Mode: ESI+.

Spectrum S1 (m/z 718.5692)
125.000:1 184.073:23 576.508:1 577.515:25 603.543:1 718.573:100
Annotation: Likely formula C40H80NO7P ([M+H]+, ion C40H81NO7P+). Observed at 6.7 min.
Annotated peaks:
- m/z 184.073 C5H15NO4P+
- m/z 718.573 C40H81NO7P+ (precursor)

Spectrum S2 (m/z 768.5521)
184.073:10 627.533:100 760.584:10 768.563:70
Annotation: The ion is C43H79NO8P+. Observed at 6.7 min.
Annotated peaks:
- m/z 184.073 C5H15NO4P+
- m/z 627.533 C41H71O4+
- m/z 768.563 C43H79NO8P+ (precursor)

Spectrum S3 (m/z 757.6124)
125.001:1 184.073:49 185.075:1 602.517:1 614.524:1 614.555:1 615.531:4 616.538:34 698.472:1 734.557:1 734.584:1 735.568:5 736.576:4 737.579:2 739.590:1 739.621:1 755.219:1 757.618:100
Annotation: No annotation. Observed at 6.8 min.

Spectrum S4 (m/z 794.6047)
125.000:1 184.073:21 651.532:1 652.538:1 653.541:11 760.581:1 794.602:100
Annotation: Lipid: PC O-38:5 (C46H84NO7P, [M+H]+). Observed at 6.8 min.
Annotated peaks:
- m/z 184.073 C5H15NO4P+
- m/z 794.602 C46H85NO7P+ (precursor)

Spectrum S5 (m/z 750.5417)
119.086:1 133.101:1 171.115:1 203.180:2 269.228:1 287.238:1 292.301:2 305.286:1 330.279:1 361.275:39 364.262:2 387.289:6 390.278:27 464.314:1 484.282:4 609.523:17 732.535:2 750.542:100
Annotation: Likely formula C43H76NO7P ([M+H]+, ion C43H77NO7P+). Observed at 6.8 min.
Annotated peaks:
- m/z 203.180 C15H23+
- m/z 292.301 C20H38N+
- m/z 361.275 C23H37O3+
- m/z 387.289 C25H39O3+
- m/z 484.282 C25H43NO6P+
- m/z 732.535 C43H75NO6P+ (loss of H2O)
- m/z 750.542 C43H77NO7P+ (precursor)

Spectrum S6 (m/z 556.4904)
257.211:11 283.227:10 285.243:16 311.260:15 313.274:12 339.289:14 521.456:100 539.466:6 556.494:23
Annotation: Likely formula C33H62O5 ([M+NH4]+, ion C33H66NO5+). Observed at 6.9 min.
Annotated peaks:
- m/z 257.211 C15H29O3+
- m/z 283.227 C17H31O3+
- m/z 285.243 C17H33O3+
- m/z 311.260 C19H35O3+
- m/z 313.274 C19H37O3+
- m/z 339.289 C21H39O3+
- m/z 521.456 C33H61O4+ (loss of H2O + NH3)
- m/z 539.466 C33H63O5+ (loss of NH3)
- m/z 556.494 C33H66NO5+ (precursor)

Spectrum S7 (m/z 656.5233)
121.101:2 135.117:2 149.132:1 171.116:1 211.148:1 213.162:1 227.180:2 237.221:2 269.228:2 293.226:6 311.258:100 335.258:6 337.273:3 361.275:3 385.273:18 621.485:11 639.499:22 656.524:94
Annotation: Lipid: DG 16:1_22:6 (C41H66O5, [M+NH4]+). Chain lengths come from the fragments; sn-positions and double-bond positions are open. Observed at 6.9 min.
Annotated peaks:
- m/z 293.226 C22H29+
- m/z 311.258 C19H35O3+
- m/z 335.258 C21H35O3+
- m/z 385.273 C25H37O3+
- m/z 621.485 C41H65O4+ (loss of H2O + NH3)
- m/z 639.499 C41H67O5+ (loss of NH3)
- m/z 656.524 C41H70NO5+ (precursor)

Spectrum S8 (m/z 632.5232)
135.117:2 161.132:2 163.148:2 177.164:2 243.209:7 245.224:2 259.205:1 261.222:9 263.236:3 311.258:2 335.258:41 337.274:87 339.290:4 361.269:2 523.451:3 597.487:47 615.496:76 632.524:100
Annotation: diacylglycerol; DG 18:2_18:3; C39H66O5; [M+NH4]+. Observed at 6.9 min.
Annotated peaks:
- m/z 243.209 C18H27+
- m/z 261.222 C18H29O+
- m/z 335.258 C21H35O3+
- m/z 337.274 C21H37O3+
- m/z 339.290 C21H39O3+
- m/z 597.487 C39H65O4+ (loss of H2O + NH3)
- m/z 615.496 C39H67O5+ (loss of NH3)
- m/z 632.524 C39H70NO5+ (precursor)

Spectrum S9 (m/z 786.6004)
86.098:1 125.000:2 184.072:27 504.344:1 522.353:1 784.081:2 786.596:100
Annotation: Lipid: PC 36:2 (C44H84NO8P, [M+H]+). Observed at 6.9 min.
Annotated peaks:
- m/z 125.000 C2H6O4P+
- m/z 184.072 C5H15NO4P+
- m/z 522.353 C26H53NO7P+
- m/z 786.596 C44H85NO8P+ (precursor)

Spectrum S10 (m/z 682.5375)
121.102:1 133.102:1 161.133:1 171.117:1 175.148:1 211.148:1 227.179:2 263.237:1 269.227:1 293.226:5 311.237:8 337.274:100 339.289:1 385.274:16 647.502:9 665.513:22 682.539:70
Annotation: DG 18:2_22:6, C43H68O5, [M+NH4]+; diacylglycerol by its class-specific fragments. Chain lengths come from the fragments; sn-positions and double-bond positions are open. Observed at 7.0 min.
Annotated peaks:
- m/z 293.226 C22H29+
- m/z 311.237 C22H31O+
- m/z 337.274 C21H37O3+
- m/z 385.274 C25H37O3+
- m/z 647.502 C43H67O4+ (loss of H2O + NH3)
- m/z 665.513 C43H69O5+ (loss of NH3)
- m/z 682.539 C43H72NO5+ (precursor)

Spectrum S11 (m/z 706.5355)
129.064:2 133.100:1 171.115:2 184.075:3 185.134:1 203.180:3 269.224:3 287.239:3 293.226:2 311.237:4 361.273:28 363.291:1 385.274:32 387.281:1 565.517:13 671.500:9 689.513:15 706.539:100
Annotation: The ion is C45H72NO5+. Class: Glycerolipids. Observed at 7.0 min.
Annotated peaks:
- m/z 133.100 C10H13+
- m/z 184.075 C12H10NO+
- m/z 203.180 C15H23+
- m/z 287.239 C20H31O+
- m/z 293.226 C22H29+
- m/z 311.237 C22H31O+
- m/z 361.273 C23H37O3+
- m/z 363.291 C23H39O3+
- m/z 385.274 C25H37O3+
- m/z 671.500 C45H67O4+ (loss of H2O + NH3)
- m/z 689.513 C45H69O5+ (loss of NH3)
- m/z 706.539 C45H72NO5+ (precursor)

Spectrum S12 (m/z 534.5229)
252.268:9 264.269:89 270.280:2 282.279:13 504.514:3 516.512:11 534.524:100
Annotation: The ion is C35H68NO2+. Class: Sphingolipids. Observed at 7.1 min.
Annotated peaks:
- m/z 252.268 C17H34N+
- m/z 264.269 C18H34N+
- m/z 282.279 C18H36NO+
- m/z 516.512 C35H66NO+ (loss of H2O)
- m/z 534.524 C35H68NO2+ (precursor)

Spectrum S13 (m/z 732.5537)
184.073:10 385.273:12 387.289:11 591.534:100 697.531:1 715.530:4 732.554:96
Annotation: The ion is C40H79NO8P+. Class: Glycerophospholipids. Observed at 7.2 min.
Annotated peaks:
- m/z 184.073 C5H15NO4P+
- m/z 387.289 C25H39O3+
- m/z 591.534 C38H71O4+
- m/z 732.554 C40H79NO8P+ (precursor)

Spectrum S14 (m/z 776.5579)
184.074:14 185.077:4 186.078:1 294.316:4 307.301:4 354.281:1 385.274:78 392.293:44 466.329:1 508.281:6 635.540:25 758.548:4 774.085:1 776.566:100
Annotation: Formula only (level 4): ion C45H79NO7P+; adduct uncertain. Observed at 7.2 min.
Annotated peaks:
- m/z 184.074 C5H15NO4P+
- m/z 294.316 C20H40N+
- m/z 307.301 C21H39O+
- m/z 508.281 C27H43NO6P+
- m/z 635.540 C43H71O3+
- m/z 758.548 C45H77NO6P+ (loss of H2O)
- m/z 776.566 C45H79NO7P+ (precursor)

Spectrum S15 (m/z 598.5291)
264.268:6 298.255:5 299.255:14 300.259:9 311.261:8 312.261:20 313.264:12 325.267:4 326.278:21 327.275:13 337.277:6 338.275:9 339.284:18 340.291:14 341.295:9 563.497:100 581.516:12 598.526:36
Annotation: No confident match or formula. Observed at 7.2 min.

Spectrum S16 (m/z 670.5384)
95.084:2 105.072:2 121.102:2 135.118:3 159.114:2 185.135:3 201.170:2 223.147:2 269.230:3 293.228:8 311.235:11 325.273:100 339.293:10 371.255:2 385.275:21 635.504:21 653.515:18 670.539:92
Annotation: Head-group and chain ions give diacylglycerol: DG 17:1_22:6, C42H68O5, [M+NH4]+. Observed at 7.2 min.
Annotated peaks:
- m/z 293.228 C22H29+
- m/z 325.273 C20H37O3+
- m/z 339.293 C24H37N+•
- m/z 385.275 C25H37O3+
- m/z 635.504 C42H67O4+ (loss of H2O + NH3)
- m/z 653.515 C42H69O5+ (loss of NH3)
- m/z 670.539 C42H72NO5+ (precursor)

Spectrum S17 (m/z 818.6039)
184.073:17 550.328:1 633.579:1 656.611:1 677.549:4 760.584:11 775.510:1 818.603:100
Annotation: ether phosphatidylcholine; PC O-40:7; C48H84NO7P; [M+H]+. Observed at 7.3 min.
Annotated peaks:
- m/z 184.073 C5H15NO4P+
- m/z 818.603 C48H85NO7P+ (precursor)

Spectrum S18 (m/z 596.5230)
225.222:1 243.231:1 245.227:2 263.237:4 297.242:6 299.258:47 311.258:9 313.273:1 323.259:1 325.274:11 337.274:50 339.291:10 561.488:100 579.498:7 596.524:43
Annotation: diacylglycerol; DG 15:0_18:2; C36H66O5; [M+NH4]+. Observed at 7.3 min.
Annotated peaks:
- m/z 297.242 C18H33O3+
- m/z 299.258 C18H35O3+
- m/z 311.258 C19H35O3+
- m/z 325.274 C20H37O3+
- m/z 337.274 C21H37O3+
- m/z 339.291 C21H39O3+
- m/z 561.488 C36H65O4+ (loss of H2O + NH3)
- m/z 579.498 C36H67O5+ (loss of NH3)
- m/z 596.524 C36H70NO5+ (precursor)

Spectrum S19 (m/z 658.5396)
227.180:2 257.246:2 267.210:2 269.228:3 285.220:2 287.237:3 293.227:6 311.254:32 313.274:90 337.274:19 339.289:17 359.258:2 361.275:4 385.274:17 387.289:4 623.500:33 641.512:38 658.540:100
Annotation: Level 3: DG 16:0_22:6 | C41H68O5 | [M+NH4]+. Observed at 7.3 min.
Annotated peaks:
- m/z 293.227 C22H29+
- m/z 313.274 C19H37O3+
- m/z 337.274 C21H37O3+
- m/z 339.289 C21H39O3+
- m/z 361.275 C23H37O3+
- m/z 385.274 C25H37O3+
- m/z 387.289 C25H39O3+
- m/z 623.500 C41H67O4+ (loss of H2O + NH3)
- m/z 641.512 C41H69O5+ (loss of NH3)
- m/z 658.540 C41H72NO5+ (precursor)

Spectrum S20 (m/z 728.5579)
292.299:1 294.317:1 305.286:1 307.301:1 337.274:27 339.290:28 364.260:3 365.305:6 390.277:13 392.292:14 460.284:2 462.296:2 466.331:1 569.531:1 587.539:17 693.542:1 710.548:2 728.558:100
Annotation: Likely formula C41H78NO7P ([M+H]+, ion C41H79NO7P+). Observed at 7.3 min.
Annotated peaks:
- m/z 307.301 C21H39O+
- m/z 337.274 C21H37O3+
- m/z 339.290 C21H39O3+
- m/z 364.260 C18H39NO4P+
- m/z 365.305 C23H41O3+
- m/z 392.292 C20H43NO4P+
- m/z 460.284 C23H43NO6P+
- m/z 462.296 C23H45NO6P+
- m/z 587.539 C39H71O3+
- m/z 710.548 C41H77NO6P+ (loss of H2O)
- m/z 728.558 C41H79NO7P+ (precursor)

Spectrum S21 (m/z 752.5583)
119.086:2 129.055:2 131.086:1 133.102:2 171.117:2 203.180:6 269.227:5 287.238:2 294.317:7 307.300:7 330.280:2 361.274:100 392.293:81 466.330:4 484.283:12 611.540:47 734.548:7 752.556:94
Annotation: [M+H]+ of PE O-38:5, C43H78NO7P. Observed at 7.3 min.
Annotated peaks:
- m/z 203.180 C15H23+
- m/z 269.227 C20H29+
- m/z 294.317 C20H40N+
- m/z 307.300 C21H39O+
- m/z 361.274 C23H37O3+
- m/z 466.330 C23H49NO6P+
- m/z 484.283 C25H43NO6P+
- m/z 611.540 C41H71O3+
- m/z 734.548 C43H77NO6P+ (loss of H2O)
- m/z 752.556 C43H79NO7P+ (precursor)

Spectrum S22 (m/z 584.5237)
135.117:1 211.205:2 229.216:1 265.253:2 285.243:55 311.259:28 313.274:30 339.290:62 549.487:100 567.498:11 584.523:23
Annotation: diacylglycerol; DG 32:1; C35H66O5; [M+NH4]+. Observed at 7.4 min.
Annotated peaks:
- m/z 285.243 C17H33O3+
- m/z 311.259 C19H35O3+
- m/z 313.274 C19H37O3+
- m/z 339.290 C21H39O3+
- m/z 549.487 C35H65O4+ (loss of H2O + NH3)
- m/z 567.498 C35H67O5+ (loss of NH3)
- m/z 584.523 C35H70NO5+ (precursor)

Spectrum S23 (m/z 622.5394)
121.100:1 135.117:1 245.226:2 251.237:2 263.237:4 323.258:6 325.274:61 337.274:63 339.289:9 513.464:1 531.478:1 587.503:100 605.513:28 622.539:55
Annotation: DG 17:1_18:2, C38H68O5, [M+NH4]+; diacylglycerol by its class-specific fragments. Observed at 7.4 min.
Annotated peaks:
- m/z 323.258 C20H35O3+
- m/z 325.274 C20H37O3+
- m/z 337.274 C21H37O3+
- m/z 339.289 C21H39O3+
- m/z 587.503 C38H67O4+ (loss of H2O + NH3)
- m/z 605.513 C38H69O5+ (loss of NH3)
- m/z 622.539 C38H72NO5+ (precursor)

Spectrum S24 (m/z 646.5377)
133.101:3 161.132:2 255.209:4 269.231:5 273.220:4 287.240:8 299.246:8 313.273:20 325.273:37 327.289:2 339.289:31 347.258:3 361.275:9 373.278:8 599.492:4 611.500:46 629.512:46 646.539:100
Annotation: Level 3: DG 37:5 | C40H68O5 | [M+NH4]+. Observed at 7.4 min.
Annotated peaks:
- m/z 133.101 C10H13+
- m/z 161.132 C12H17+
- m/z 255.209 C19H27+
- m/z 273.220 C19H29O+
- m/z 313.273 C19H37O3+
- m/z 325.273 C20H37O3+
- m/z 327.289 C20H39O3+
- m/z 339.289 C21H39O3+
- m/z 347.258 C22H35O3+
- m/z 361.275 C23H37O3+
- m/z 611.500 C40H67O4+ (loss of H2O + NH3)
- m/z 629.512 C40H69O5+ (loss of NH3)
- m/z 646.539 C40H72NO5+ (precursor)

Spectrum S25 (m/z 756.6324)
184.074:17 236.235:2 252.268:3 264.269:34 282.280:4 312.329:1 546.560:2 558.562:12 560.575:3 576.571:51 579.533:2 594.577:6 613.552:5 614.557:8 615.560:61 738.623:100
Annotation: Level 3: HexCer 18:1;O2/20:0 | C44H85NO8 | [M+H]+. Observed at 7.4 min.
Annotated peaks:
- m/z 264.269 C18H34N+
- m/z 282.280 C18H36NO+
- m/z 558.562 C38H72NO+
- m/z 576.571 C38H74NO2+
- m/z 613.552 C41H73O3+
- m/z 615.560 C37H75O6+
- m/z 738.623 C44H84NO7+ (loss of H2O)

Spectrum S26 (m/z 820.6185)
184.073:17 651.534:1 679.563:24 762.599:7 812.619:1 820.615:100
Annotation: Level 3: PC O-40:6 | C48H86NO7P | [M+H]+. Observed at 7.4 min.
Annotated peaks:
- m/z 184.073 C5H15NO4P+
- m/z 820.615 C48H87NO7P+ (precursor)

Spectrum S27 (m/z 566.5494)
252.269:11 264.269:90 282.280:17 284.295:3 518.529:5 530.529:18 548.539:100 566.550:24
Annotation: Cer 18:1;O2/18:0, C36H71NO3, [M+H]+; ceramide by its class-specific fragments. Observed at 7.4 min.
Annotated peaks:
- m/z 252.269 C17H34N+
- m/z 264.269 C18H34N+
- m/z 282.280 C18H36NO+
- m/z 518.529 C35H68NO+ (loss of CH4O2)
- m/z 530.529 C36H68NO+ (loss of 2 H2O)
- m/z 548.539 C36H70NO2+ (loss of H2O)
- m/z 566.550 C36H72NO3+ (precursor)

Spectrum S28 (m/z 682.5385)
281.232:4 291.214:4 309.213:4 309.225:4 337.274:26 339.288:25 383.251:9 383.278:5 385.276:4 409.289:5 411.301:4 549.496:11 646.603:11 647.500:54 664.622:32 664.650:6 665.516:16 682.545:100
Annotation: diacylglycerol; DG 18:2_22:6; C43H68O5; [M+NH4]+. Observed at 7.4 min.
Annotated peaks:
- m/z 337.274 C21H37O3+
- m/z 339.288 C21H39O3+
- m/z 383.278 C22H39O5+
- m/z 385.276 C25H37O3+
- m/z 647.500 C43H67O4+ (loss of H2O + NH3)
- m/z 665.516 C43H69O5+ (loss of NH3)
- m/z 682.545 C43H72NO5+ (precursor)

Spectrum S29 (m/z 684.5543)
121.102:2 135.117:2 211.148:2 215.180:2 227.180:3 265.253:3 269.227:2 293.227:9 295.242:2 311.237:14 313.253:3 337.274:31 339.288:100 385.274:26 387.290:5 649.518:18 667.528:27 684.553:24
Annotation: Lipid: DG 18:1_22:6 (C43H70O5, [M+NH4]+). Observed at 7.4 min.
Annotated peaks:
- m/z 293.227 C22H29+
- m/z 311.237 C22H31O+
- m/z 337.274 C21H37O3+
- m/z 339.288 C21H39O3+
- m/z 385.274 C25H37O3+
- m/z 387.290 C25H39O3+
- m/z 649.518 C43H69O4+ (loss of H2O + NH3)
- m/z 667.528 C43H71O5+ (loss of NH3)
- m/z 684.553 C43H74NO5+ (precursor)

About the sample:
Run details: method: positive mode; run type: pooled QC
Study: Metabolomics Workbench ST000674 - GNPS - Bmal1-ethanol based diet and liver injury
